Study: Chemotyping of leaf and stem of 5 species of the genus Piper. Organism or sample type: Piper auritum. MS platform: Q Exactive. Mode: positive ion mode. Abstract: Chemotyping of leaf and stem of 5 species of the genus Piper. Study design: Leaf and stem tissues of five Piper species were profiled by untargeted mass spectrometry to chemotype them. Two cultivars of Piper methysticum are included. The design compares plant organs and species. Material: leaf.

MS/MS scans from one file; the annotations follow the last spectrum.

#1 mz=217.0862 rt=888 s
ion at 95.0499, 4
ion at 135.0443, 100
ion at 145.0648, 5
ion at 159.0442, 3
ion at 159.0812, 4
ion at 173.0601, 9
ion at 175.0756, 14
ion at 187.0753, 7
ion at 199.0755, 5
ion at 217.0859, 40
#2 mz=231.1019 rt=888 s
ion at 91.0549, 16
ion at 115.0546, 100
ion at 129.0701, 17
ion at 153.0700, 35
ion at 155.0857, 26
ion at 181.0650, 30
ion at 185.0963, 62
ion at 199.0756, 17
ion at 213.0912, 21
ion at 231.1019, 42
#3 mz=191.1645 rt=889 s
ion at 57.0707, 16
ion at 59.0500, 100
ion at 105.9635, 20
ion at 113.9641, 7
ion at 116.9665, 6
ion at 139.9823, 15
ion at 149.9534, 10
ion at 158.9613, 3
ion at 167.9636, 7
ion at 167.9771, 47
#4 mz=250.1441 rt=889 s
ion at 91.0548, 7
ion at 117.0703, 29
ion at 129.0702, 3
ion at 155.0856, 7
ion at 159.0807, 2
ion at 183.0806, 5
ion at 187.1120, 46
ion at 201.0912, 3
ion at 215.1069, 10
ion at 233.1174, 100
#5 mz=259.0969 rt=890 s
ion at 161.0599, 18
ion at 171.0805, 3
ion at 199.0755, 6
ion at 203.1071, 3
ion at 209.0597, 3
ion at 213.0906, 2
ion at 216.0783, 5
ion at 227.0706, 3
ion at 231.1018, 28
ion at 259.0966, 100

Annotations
1 (217.0862): Peaks explained: 175.0756 C11H11O2+, 173.0601 C11H9O2+, 135.0443 C8H7O2+. The ion is C13H13O3+. Estimated probability 1.00.
2 (231.1019): Level 2: Kawain | C14H14O3 | [M+H]+ | COC1=CC(=O)OC(C=Cc2ccccc2)C1 Possibly an in-source product of 5.
3 (191.1645): C10H23O3+; most likely C10H22O3 as [M+H]+. No structure assigned. Class: Organooxygen compounds.
Chance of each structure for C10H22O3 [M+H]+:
1-(1-butoxypropan-2-yloxy)propan-2-ol, CCCCOCC(C)OCC(C)O: 20%
1-(2-butoxypropoxy)propan-2-ol, CCCCOC(C)COCC(C)O: 4%
2-(2-butoxypropoxy)propan-1-ol, CCCCOC(C)COC(C)CO: 3%
3-(3-butoxypropoxy)propan-1-ol, CCCCOCCCOCCCO (in silico): 3%
not listed: 70%
4 (250.1441): The ion is C14H20NO3+.
5 (259.0969): [M+H]+ of Yangonin (C15H14O4); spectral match. COc1ccc(C=Cc2cc(OC)cc(=O)o2)cc1
